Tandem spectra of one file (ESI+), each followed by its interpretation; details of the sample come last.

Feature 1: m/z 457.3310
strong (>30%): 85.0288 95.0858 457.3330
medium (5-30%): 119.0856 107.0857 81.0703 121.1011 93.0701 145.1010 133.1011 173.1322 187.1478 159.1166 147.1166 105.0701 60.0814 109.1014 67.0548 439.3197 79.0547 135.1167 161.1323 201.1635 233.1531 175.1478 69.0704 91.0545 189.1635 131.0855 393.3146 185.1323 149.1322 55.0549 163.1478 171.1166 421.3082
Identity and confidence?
Ion formula C29H45O4+; adduct and structure open. Confidence 1.00. tR 2.7 min.
Peak assignments: 457.3330 C29H45O4+ precursor | 439.3197 C29H43O3+ loss of H2O | 393.3146 C28H41O+ loss of CH2O2 + H2O | 233.1531 C15H21O2+ | 201.1635 C15H21+ | 189.1635 C14H21+ | 187.1478 C14H19+ | 185.1323 C14H17+ | 175.1478 C13H19+ | 173.1322 C13H17+ | 171.1166 C13H15+ | 163.1478 C12H19+ | 161.1323 C12H17+ | 159.1166 C12H15+ | 149.1322 C11H17+ | 147.1166 C11H15+ | 145.1010 C11H13+ | 135.1167 C10H15+ | 133.1011 C10H13+ | 131.0855 C10H11+ | 121.1011 C9H13+ | 119.0856 C9H11+ | 109.1014 C8H13+ | 107.0857 C8H11+ | 105.0701 C8H9+ | 95.0858 C7H11+ | 93.0701 C7H9+ | 91.0545 C7H7+ | 85.0288 C4H5O2+ | 81.0703 C6H9+ | 79.0547 C6H7+ | 69.0704 C5H9+ | 67.0548 C5H7+ | 55.0549 C4H7+

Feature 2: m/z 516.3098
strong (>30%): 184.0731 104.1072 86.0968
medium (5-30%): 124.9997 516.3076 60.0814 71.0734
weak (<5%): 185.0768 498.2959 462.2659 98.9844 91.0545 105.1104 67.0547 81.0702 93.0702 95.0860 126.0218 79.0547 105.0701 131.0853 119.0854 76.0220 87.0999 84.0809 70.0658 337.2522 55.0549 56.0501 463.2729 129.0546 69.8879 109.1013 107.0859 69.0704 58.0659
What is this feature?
Level 3: LPC 18:4 | C26H46NO7P | [M+H]+. The chain is known only by its carbons and double bonds. tR 2.8 min.
Peak assignments: 516.3076 C26H47NO7P+ precursor | 184.0731 C5H15NO4P+ | 124.9997 C2H6O4P+ | 104.1072 C5H14NO+ | 86.0968 C5H12N+ | 60.0814 C3H10N+

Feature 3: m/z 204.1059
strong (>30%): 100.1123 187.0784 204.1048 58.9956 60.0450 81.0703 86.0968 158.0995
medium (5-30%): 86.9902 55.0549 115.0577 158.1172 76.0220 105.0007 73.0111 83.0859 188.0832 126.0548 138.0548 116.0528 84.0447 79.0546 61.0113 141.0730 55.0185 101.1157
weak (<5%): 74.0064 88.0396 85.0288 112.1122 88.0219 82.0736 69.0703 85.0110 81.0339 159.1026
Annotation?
Likely formula C9H17NO2S ([M+H]+, ion C9H18NO2S+). Class: Carboxylic acids and derivatives. Confidence 0.97. tR 2.4 min.
Peak assignments: 204.1048 C9H18NO2S+ precursor | 187.0784 C9H15O2S+ loss of NH3 | 158.1172 C8H16NO2+ loss of CH2S | 158.0995 C8H16NS+ loss of CH2O2 | 141.0730 C8H13S+ loss of CH5NO2 | 126.0548 C6H8NO2+ loss of C3H10S | 116.0528 C5H10NS+ loss of C4H8O2 | 115.0577 C6H11S+ loss of C3H7NO2 | 112.1122 C7H14N+ loss of C2H4O2S | 105.0007 C3H5O2S+ loss of C6H13N | 100.1123 C6H14N+ loss of C3H4O2S | 88.0396 C3H6NO2+ loss of C6H12S | 86.9902 C3H3OS+ loss of C6H15NO | 86.0968 C5H12N+ loss of C4H6O2S | 85.0288 C4H5O2+ loss of C5H13NS | 84.0447 C4H6NO+ loss of C5H12OS | 83.0859 C6H11+ loss of C3H7NO2S | 81.0703 C6H9+ loss of C3H9NO2S | 79.0546 C6H7+ loss of C3H11NO2S | 76.0220 C2H6NS+ loss of C7H12O2 | 74.0064 C2H4NS+ loss of C7H14O2 | 73.0111 C3H5S+ loss of C6H13NO2 | 61.0113 C2H5S+ loss of C7H13NO2 | 60.0450 C2H6NO+ loss of C7H12OS | 58.9956 C2H3S+ loss of C7H15NO2 | 55.0549 C4H7+ loss of C5H11NO2S | 55.0185 C3H3O+ loss of C6H15NOS
Candidates for C9H17NO2S [M+H]+, with the chance of each: 2-pentyl-1,3-thiazolidine-4-carboxylic acid, CCCCCC1NC(C(=O)O)CS1 (0.37) | 2-pentan-2-yl-1,3-thiazolidine-4-carboxylic acid, CCCC(C)C1NC(C(=O)O)CS1 (0.06) | CC(C)CCC1NC(C(=O)O)CS1 (in silico) (0.03) | other (0.54)

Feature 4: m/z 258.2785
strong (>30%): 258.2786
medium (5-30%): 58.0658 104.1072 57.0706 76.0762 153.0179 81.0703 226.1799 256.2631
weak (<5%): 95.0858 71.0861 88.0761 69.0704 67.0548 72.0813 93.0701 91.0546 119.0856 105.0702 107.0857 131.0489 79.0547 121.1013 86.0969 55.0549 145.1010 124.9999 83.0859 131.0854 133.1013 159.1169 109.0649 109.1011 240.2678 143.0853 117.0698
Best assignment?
Tentative composition C16H36NO+. Confidence 0.86. tR 2.8 min.
Peak assignments: 258.2786 C16H36NO+ precursor | 240.2678 C16H34N+ loss of H2O | 109.1011 C8H13+ loss of C8H23NO | 104.1072 C5H14NO+ loss of C11H22 | 95.0858 C7H11+ loss of C9H25NO | 88.0761 C4H10NO+ loss of C12H26 | 86.0969 C5H12N+ loss of C11H24O | 83.0859 C6H11+ loss of C10H25NO | 81.0703 C6H9+ loss of C10H27NO | 76.0762 C3H10NO+ loss of C13H26 | 72.0813 C4H10N+ loss of C12H26O | 71.0861 C5H11+ loss of C11H25NO | 69.0704 C5H9+ loss of C11H27NO | 67.0548 C5H7+ loss of C11H29NO | 58.0658 C3H8N+ | 57.0706 C4H9+ | 55.0549 C4H7+

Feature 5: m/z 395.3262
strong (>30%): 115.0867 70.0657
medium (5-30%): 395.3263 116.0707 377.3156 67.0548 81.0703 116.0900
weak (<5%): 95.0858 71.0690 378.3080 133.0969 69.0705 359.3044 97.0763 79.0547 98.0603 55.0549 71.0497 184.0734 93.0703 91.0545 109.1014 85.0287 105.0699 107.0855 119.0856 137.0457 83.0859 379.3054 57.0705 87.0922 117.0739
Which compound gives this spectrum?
Likely formula C23H42N2O3 ([M+H]+, ion C23H43N2O3+). Class: Carboxylic acids and derivatives. Confidence 0.97. tR 2.8 min.
Peak assignments: 395.3263 C23H43N2O3+ precursor | 377.3156 C23H41N2O2+ loss of H2O | 116.0707 C5H10NO2+ | 115.0867 C5H11N2O+ | 95.0858 C7H11+ | 81.0703 C6H9+ | 70.0657 C4H8N+ | 67.0548 C5H7+

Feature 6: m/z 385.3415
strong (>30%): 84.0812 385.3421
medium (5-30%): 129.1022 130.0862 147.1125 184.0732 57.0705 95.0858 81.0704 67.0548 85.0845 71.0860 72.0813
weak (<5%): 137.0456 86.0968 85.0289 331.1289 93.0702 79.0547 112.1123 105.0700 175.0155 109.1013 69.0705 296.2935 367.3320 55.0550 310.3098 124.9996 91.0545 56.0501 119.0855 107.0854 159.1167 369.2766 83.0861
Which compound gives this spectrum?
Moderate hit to Lys-C16:0, CCCCCCCCCCCCCCCC(=O)NC(CCCCN)C(=O)O; C22H44N2O3 as [M+H]+. The formula is firmer than the structure. Alternative with the same formula: CCCCCCCCCCCCCCCC(=O)NCCCCC(N)C(=O)O. (Organic acids and derivatives > Carboxylic acids and derivatives). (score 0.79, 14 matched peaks). tR 2.8 min.
Peak assignments: 385.3421 C22H45N2O3+ precursor | 367.3320 C22H43N2O2+ loss of H2O | 147.1125 C6H15N2O2+ | 130.0862 C6H12NO2+ | 129.1022 C6H13N2O+ | 109.1013 C8H13+ | 95.0858 C7H11+ | 84.0812 C5H10N+ | 83.0861 C6H11+ | 81.0704 C6H9+ | 71.0860 C5H11+ | 69.0705 C5H9+ | 67.0548 C5H7+ | 57.0705 C4H9+ | 56.0501 C3H6N+

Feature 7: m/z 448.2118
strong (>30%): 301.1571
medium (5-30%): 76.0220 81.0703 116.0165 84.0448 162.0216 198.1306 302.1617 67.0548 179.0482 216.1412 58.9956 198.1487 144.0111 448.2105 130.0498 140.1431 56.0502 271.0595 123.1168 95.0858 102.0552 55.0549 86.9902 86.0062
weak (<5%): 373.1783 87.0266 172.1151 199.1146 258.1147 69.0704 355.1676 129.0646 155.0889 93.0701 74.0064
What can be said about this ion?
Likely formula C19H33N3O7S ([M+H]+, ion C19H34N3O7S+). Class: Carboxylic acids and derivatives. Confidence 0.91. tR 2.4 min.
Peak assignments: 448.2105 C19H34N3O7S+ precursor | 373.1783 C17H29N2O5S+ loss of C2H5NO2 | 301.1571 C14H25N2O3S+ loss of C5H9NO4 | 271.0595 C7H15N2O7S+ loss of C12H19N | 216.1412 C11H22NOS+ | 199.1146 C11H19OS+ | 198.1487 C11H20NO2+ | 198.1306 C11H20NS+ | 172.1151 C9H18NS+ | 144.0111 C5H6NO2S+ | 140.1431 C9H18N+ | 130.0498 C5H8NO3+ | 123.1168 C9H15+ | 116.0165 C4H6NOS+ | 102.0552 C4H8NO2+ | 95.0858 C7H11+ | 87.0266 C4H7S+ | 86.9902 C3H3OS+ | 86.0062 C3H4NS+ | 84.0448 C4H6NO+ | 81.0703 C6H9+ | 76.0220 C2H6NS+ | 67.0548 C5H7+ | 58.9956 C2H3S+ | 56.0502 C3H6N+ | 55.0549 C4H7+
Candidates for C19H33N3O7S [M+H]+, with the chance of each: CCCCCCC(CC=O)SCC(NC(=O)CCC(N)C(=O)O)C(=O)NCC(=O)O (0.42) | CCCCCCCC(C=O)SCC(NC(=O)CCC(N)C(=O)O)C(=O)NCC(=O)O (in silico) (0.04) | other (0.54)

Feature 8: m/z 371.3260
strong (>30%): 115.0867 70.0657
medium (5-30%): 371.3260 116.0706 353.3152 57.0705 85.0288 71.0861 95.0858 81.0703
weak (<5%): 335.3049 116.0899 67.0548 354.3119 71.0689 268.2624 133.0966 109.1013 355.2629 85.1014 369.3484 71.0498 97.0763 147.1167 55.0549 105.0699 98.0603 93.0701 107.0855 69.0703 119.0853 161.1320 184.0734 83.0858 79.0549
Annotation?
C21H42N2O3, [M+H]+: Ornithine-C16:0 or an isomer (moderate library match). CCCCCCCCCCCCCCCC(=O)NC(CCCN)C(=O)O Chain, branch and double-bond positions are not determined. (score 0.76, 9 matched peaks). tR 2.8 min.
Peak assignments: 371.3260 C21H43N2O3+ precursor | 133.0966 C5H13N2O2+ | 116.0706 C5H10NO2+ | 115.0867 C5H11N2O+ | 109.1013 C8H13+ | 98.0603 C5H8NO+ | 97.0763 C5H9N2+ | 95.0858 C7H11+ | 85.1014 C6H13+ | 83.0858 C6H11+ | 81.0703 C6H9+ | 71.0861 C5H11+ | 71.0498 C4H7O+ | 70.0657 C4H8N+ | 67.0548 C5H7+ | 57.0705 C4H9+

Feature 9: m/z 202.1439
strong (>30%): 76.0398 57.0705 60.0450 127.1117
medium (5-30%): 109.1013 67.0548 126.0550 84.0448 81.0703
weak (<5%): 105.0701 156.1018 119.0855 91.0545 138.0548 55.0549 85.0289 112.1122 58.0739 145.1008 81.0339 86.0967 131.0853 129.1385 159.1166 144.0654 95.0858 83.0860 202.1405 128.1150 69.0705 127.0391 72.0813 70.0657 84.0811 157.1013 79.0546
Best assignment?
Likely formula C10H19NO3 ([M+H]+, ion C10H20NO3+). Confidence 0.98. tR 2.6 min.
Peak assignments: 156.1018 C8H14NO2+ loss of C2H6O | 127.1117 C8H15O+ loss of C2H5NO2 | 119.0855 C9H11+ loss of CH9NO3 | 109.1013 C8H13+ loss of C2H7NO3 | 105.0701 C8H9+ loss of C2H11NO3 | 91.0545 C7H7+ loss of C3H13NO3 | 84.0448 C4H6NO+ loss of C6H14O2 | 81.0703 C6H9+ loss of C4H11NO3 | 76.0398 C2H6NO2+ loss of C8H14O | 67.0548 C5H7+ loss of C5H13NO3 | 60.0450 C2H6NO+ loss of C8H14O2 | 57.0705 C4H9+ loss of C6H11NO3
Candidates for C10H19NO3 [M+H]+, with the chance of each: Capryloylglycine, CCCCCCCC(=O)NCC(=O)O (0.30) | other (0.70)

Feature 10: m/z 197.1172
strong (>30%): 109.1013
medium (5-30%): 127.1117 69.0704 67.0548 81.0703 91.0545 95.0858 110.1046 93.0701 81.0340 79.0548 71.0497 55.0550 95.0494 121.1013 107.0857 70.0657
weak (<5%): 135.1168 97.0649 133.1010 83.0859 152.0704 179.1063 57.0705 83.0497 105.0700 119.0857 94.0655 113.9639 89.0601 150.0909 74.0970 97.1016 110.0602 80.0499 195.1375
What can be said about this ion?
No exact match. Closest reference: 6-[(2Z)-pent-2-en-1-yl]oxan-2-one, CCC=CCC1CCCC(=O)O1 ([M+H]+ 169.1223), shifted by +27.9949 (+CO). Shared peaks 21, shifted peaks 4. Formula C11H16O3, [M+H]+. Treat the relationship as a lead only. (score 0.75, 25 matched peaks). tR 2.6 min.
Peak assignments: 179.1063 C11H15O2+ loss of H2O | 133.1010 C10H13+ loss of CH2O2 + H2O | 109.1013 C8H13+ loss of C3H4O3 | 107.0857 C8H11+ loss of C3H6O3 | 105.0700 C8H9+ loss of C3H8O3 | 97.1016 C7H13+ loss of C4H4O3 | 97.0649 C6H9O+ loss of C5H8O2 | 95.0858 C7H11+ loss of C4H6O3 | 95.0494 C6H7O+ loss of C5H10O2 | 93.0701 C7H9+ loss of C4H8O3 | 91.0545 C7H7+ loss of C4H10O3 | 83.0859 C6H11+ loss of C5H6O3 | 83.0497 C5H7O+ loss of C6H10O2 | 81.0703 C6H9+ loss of C5H8O3 | 79.0548 C6H7+ loss of C5H10O3 | 71.0497 C4H7O+ loss of C7H10O2 | 69.0704 C5H9+ loss of C6H8O3 | 67.0548 C5H7+ loss of C6H10O3 | 55.0550 C4H7+ loss of C7H10O3

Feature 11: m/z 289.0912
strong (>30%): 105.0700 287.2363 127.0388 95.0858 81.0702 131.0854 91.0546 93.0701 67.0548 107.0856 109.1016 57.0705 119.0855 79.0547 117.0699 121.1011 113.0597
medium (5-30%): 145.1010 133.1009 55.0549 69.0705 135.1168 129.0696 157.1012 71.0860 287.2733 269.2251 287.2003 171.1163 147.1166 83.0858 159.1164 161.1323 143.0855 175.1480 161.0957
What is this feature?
Ion formula C12H17O8+; adduct and structure open. Confidence 0.94. tR 0.1 min.
Peak assignments: 143.0855 C11H11+ loss of CH6O8 | 133.1009 C10H13+ loss of C2H4O8 | 131.0854 C10H11+ loss of C2H6O8 | 129.0696 C10H9+ loss of C2H8O8 | 127.0388 C6H7O3+ loss of C6H10O5 | 121.1011 C9H13+ loss of C3H4O8 | 119.0855 C9H11+ loss of C3H6O8 | 117.0699 C9H9+ loss of C3H8O8 | 113.0597 C6H9O2+ loss of C6H8O6 | 109.1016 C8H13+ loss of C4H4O8 | 107.0856 C8H11+ loss of C4H6O8 | 105.0700 C8H9+ loss of C4H8O8 | 95.0858 C7H11+ loss of C5H6O8 | 93.0701 C7H9+ loss of C5H8O8 | 91.0546 C7H7+ loss of C5H10O8 | 83.0858 C6H11+ | 81.0702 C6H9+ | 79.0547 C6H7+ | 71.0860 C5H11+ | 69.0705 C5H9+ | 67.0548 C5H7+ | 57.0705 C4H9+ | 55.0549 C4H7+

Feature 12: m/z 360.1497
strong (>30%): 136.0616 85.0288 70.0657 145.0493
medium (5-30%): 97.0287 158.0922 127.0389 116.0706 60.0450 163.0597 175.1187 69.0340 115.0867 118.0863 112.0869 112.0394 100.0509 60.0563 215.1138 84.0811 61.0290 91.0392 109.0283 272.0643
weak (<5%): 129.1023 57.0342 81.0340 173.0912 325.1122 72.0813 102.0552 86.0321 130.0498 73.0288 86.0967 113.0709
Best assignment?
Ion formula C12H26NO11+; adduct and structure open. Class: Organooxygen compounds. Confidence 0.99. tR 0.4 min.
Peak assignments: 325.1122 C12H21O10+ loss of H2O + NH3 | 163.0597 C6H11O5+ loss of C6H15NO6 | 145.0493 C6H9O4+ | 127.0389 C6H7O3+ | 109.0283 C6H5O2+ | 97.0287 C5H5O2+ | 91.0392 C3H7O3+ | 85.0288 C4H5O2+ | 81.0340 C5H5O+ | 69.0340 C4H5O+ | 61.0290 C2H5O2+ | 57.0342 C3H5O+

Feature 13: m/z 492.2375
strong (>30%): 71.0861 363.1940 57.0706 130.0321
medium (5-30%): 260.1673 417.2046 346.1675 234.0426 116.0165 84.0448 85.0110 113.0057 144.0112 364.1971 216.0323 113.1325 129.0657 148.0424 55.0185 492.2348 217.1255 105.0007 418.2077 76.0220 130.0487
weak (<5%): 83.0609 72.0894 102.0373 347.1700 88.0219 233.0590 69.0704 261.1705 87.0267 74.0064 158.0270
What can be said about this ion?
Likely formula C21H37N3O8S ([M+H]+, ion C21H38N3O8S+). Class: Carboxylic acids and derivatives. Confidence 0.96. tR 2.6 min.
Peak assignments: 492.2348 C21H38N3O8S+ precursor | 417.2046 C19H33N2O6S+ loss of C2H5NO2 | 363.1940 C16H31N2O5S+ loss of C5H7NO3 | 346.1675 C16H28NO5S+ loss of C5H10N2O3 | 260.1673 C13H26NO2S+ | 217.1255 C11H21O2S+ | 216.0323 C8H10NO4S+ | 148.0424 C5H10NO2S+ | 144.0112 C5H6NO2S+ | 130.0321 C5H8NOS+ | 129.0657 C5H9N2O2+ | 116.0165 C4H6NOS+ | 113.1325 C8H17+ | 113.0057 C5H5OS+ | 105.0007 C3H5O2S+ | 102.0373 C4H8NS+ | 85.0110 C4H5S+ | 84.0448 C4H6NO+ | 83.0609 C4H7N2+ | 76.0220 C2H6NS+ | 71.0861 C5H11+ | 57.0706 C4H9+ | 55.0185 C3H3O+
Candidates for C21H37N3O8S [M+H]+, with the chance of each: CCCCC(CC)COC(=O)CCSCC(NC(=O)CCC(N)C(=O)O)C(=O)NCC(=O)O (in silico) (0.13) | CCCCCCCCOC(=O)CCSCC(NC(=O)CCC(N)C(=O)O)C(=O)NCC(=O)O (in silico) (0.04) | other (0.83)

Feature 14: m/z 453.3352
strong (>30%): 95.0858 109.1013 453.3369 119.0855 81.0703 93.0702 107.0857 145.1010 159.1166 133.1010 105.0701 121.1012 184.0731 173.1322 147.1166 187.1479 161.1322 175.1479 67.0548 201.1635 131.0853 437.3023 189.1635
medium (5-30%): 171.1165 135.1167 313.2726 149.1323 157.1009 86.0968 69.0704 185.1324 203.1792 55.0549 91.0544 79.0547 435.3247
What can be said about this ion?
Formula only (level 4): ion C30H45O3+; adduct uncertain. tR 2.8 min.
Peak assignments: 453.3369 C30H45O3+ precursor | 435.3247 C30H43O2+ loss of H2O | 313.2726 C19H37O3+ loss of C11H8 | 203.1792 C15H23+ | 201.1635 C15H21+ | 189.1635 C14H21+ | 187.1479 C14H19+ | 185.1324 C14H17+ | 175.1479 C13H19+ | 173.1322 C13H17+ | 171.1165 C13H15+ | 161.1322 C12H17+ | 159.1166 C12H15+ | 157.1009 C12H13+ | 149.1323 C11H17+ | 147.1166 C11H15+ | 145.1010 C11H13+ | 135.1167 C10H15+ | 133.1010 C10H13+ | 131.0853 C10H11+ | 121.1012 C9H13+ | 119.0855 C9H11+ | 109.1013 C8H13+ | 107.0857 C8H11+ | 105.0701 C8H9+ | 95.0858 C7H11+ | 93.0702 C7H9+ | 91.0544 C7H7+ | 81.0703 C6H9+ | 79.0547 C6H7+ | 69.0704 C5H9+ | 67.0548 C5H7+ | 55.0549 C4H7+

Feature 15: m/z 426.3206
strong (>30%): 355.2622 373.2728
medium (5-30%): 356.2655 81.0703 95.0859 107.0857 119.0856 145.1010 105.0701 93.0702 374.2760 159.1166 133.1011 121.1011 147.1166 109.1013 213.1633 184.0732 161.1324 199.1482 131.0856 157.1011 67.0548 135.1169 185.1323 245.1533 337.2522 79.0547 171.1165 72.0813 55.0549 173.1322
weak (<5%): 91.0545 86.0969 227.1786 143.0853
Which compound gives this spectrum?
Ion formula C24H44NO5+; adduct and structure open. Class: Steroids and steroid derivatives. Confidence 1.00. tR 2.7 min.
Peak assignments: 373.2728 C24H37O3+ loss of 2 H2O + NH3 | 355.2622 C24H35O2+ loss of H9NO3 | 337.2522 C24H33O+ loss of H11NO4 | 227.1786 C17H23+ loss of C7H21NO5 | 213.1633 C16H21+ | 199.1482 C15H19+ | 185.1323 C14H17+ | 173.1322 C13H17+ | 171.1165 C13H15+ | 161.1324 C12H17+ | 159.1166 C12H15+ | 157.1011 C12H13+ | 147.1166 C11H15+ | 145.1010 C11H13+ | 143.0853 C11H11+ | 135.1169 C10H15+ | 133.1011 C10H13+ | 131.0856 C10H11+ | 121.1011 C9H13+ | 119.0856 C9H11+ | 109.1013 C8H13+ | 107.0857 C8H11+ | 105.0701 C8H9+ | 95.0859 C7H11+ | 93.0702 C7H9+ | 91.0545 C7H7+ | 81.0703 C6H9+ | 79.0547 C6H7+ | 67.0548 C5H7+ | 55.0549 C4H7+

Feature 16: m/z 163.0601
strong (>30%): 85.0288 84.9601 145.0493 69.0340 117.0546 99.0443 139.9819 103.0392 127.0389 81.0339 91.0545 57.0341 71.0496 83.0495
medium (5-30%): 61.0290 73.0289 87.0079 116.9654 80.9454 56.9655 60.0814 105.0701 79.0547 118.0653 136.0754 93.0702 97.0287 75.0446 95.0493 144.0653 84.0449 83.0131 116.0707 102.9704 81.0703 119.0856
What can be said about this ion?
Ion formula C6H11O5+; adduct and structure open. Confidence 1.00. tR 1.2 min.
Peak assignments: 145.0493 C6H9O4+ loss of H2O | 127.0389 C6H7O3+ loss of 2 H2O | 117.0546 C5H9O3+ loss of CH2O2 | 103.0392 C4H7O3+ loss of C2H4O2 | 99.0443 C5H7O2+ loss of CH2O2 + H2O | 97.0287 C5H5O2+ loss of CH6O3 | 87.0079 C3H3O3+ loss of C3H8O2 | 85.0288 C4H5O2+ loss of C2H6O3 | 83.0495 C5H7O+ loss of CH4O4 | 83.0131 C4H3O2+ loss of C2H8O3 | 81.0339 C5H5O+ loss of CH6O4 | 75.0446 C3H7O2+ loss of C3H4O3 | 73.0289 C3H5O2+ loss of C3H6O3 | 71.0496 C4H7O+ loss of C2H4O4 | 69.0340 C4H5O+ loss of C2H6O4 | 61.0290 C2H5O2+ loss of C4H6O3 | 57.0341 C3H5O+ loss of C3H6O4

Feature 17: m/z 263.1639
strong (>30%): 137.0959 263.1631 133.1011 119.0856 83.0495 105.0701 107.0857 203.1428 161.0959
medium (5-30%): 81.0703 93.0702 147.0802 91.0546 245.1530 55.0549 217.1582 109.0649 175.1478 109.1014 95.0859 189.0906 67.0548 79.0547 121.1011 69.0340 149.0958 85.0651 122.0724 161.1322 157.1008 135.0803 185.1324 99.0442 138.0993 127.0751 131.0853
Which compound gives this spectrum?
Ion formula C16H23O3+; adduct and structure open. Confidence 1.00. tR 2.7 min.
Peak assignments: 263.1631 C16H23O3+ precursor | 245.1530 C16H21O2+ loss of H2O | 217.1582 C15H21O+ loss of CH2O2 | 203.1428 C14H19O+ loss of C2H4O2 | 189.0906 C12H13O2+ loss of C4H10O | 185.1324 C14H17+ loss of C2H6O3 | 175.1478 C13H19+ loss of C3H4O3 | 161.1322 C12H17+ loss of C4H6O3 | 161.0959 C11H13O+ loss of C5H10O2 | 157.1008 C12H13+ loss of C4H10O3 | 149.0958 C10H13O+ loss of C6H10O2 | 147.0802 C10H11O+ loss of C6H12O2 | 137.0959 C9H13O+ loss of C7H10O2 | 135.0803 C9H11O+ loss of C7H12O2 | 133.1011 C10H13+ loss of C6H10O3 | 131.0853 C10H11+ loss of C6H12O3 | 127.0751 C7H11O2+ loss of C9H12O | 122.0724 C8H10O+• | 121.1011 C9H13+ loss of C7H10O3 | 119.0856 C9H11+ loss of C7H12O3 | 109.1014 C8H13+ loss of C8H10O3 | 109.0649 C7H9O+ loss of C9H14O2 | 107.0857 C8H11+ loss of C8H12O3 | 105.0701 C8H9+ loss of C8H14O3 | 99.0442 C5H7O2+ loss of C11H16O | 95.0859 C7H11+ loss of C9H12O3 | 93.0702 C7H9+ loss of C9H14O3 | 91.0546 C7H7+ loss of C9H16O3 | 85.0651 C5H9O+ loss of C11H14O2 | 83.0495 C5H7O+ loss of C11H16O2 | 81.0703 C6H9+ loss of C10H14O3 | 79.0547 C6H7+ loss of C10H16O3 | 69.0340 C4H5O+ loss of C12H18O2 | 67.0548 C5H7+ loss of C11H16O3 | 55.0549 C4H7+

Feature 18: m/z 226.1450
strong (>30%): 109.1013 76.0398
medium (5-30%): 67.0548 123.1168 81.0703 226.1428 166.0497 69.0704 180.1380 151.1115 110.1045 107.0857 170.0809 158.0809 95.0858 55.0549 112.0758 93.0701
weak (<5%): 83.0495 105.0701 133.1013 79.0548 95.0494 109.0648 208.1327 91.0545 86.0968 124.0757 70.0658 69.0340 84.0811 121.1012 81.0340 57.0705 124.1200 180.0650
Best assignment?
Ion formula C12H20NO3+; adduct and structure open. Class: Carboxylic acids and derivatives. Confidence 1.00. tR 2.3 min.
Peak assignments: 226.1428 C12H20NO3+ precursor | 180.1380 C11H18NO+ loss of CH2O2 | 170.0809 C8H12NO3+ loss of C4H8 | 158.0809 C7H12NO3+ loss of C5H8 | 151.1115 C10H15O+ loss of C2H5NO2 | 133.1013 C10H13+ loss of C2H7NO3 | 123.1168 C9H15+ loss of C3H5NO3 | 112.0758 C6H10NO+ loss of C6H10O2 | 109.1013 C8H13+ loss of C4H7NO3 | 109.0648 C7H9O+ loss of C5H11NO2 | 107.0857 C8H11+ loss of C4H9NO3 | 105.0701 C8H9+ loss of C4H11NO3 | 95.0858 C7H11+ loss of C5H9NO3 | 95.0494 C6H7O+ loss of C6H13NO2 | 93.0701 C7H9+ loss of C5H11NO3 | 83.0495 C5H7O+ loss of C7H13NO2 | 81.0703 C6H9+ loss of C6H11NO3 | 79.0548 C6H7+ loss of C6H13NO3 | 76.0398 C2H6NO2+ loss of C10H14O | 69.0704 C5H9+ loss of C7H11NO3 | 67.0548 C5H7+ loss of C7H13NO3 | 55.0549 C4H7+ loss of C8H13NO3

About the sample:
Source: Mus musculus
Mass spectrometer: Q Exactive Plus
Material: liver
Treatment: uninfected, no treatment
Method: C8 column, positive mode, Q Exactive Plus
Time: 17 days after infection
Strain: C3H/HeJ
Health: healthy
Project: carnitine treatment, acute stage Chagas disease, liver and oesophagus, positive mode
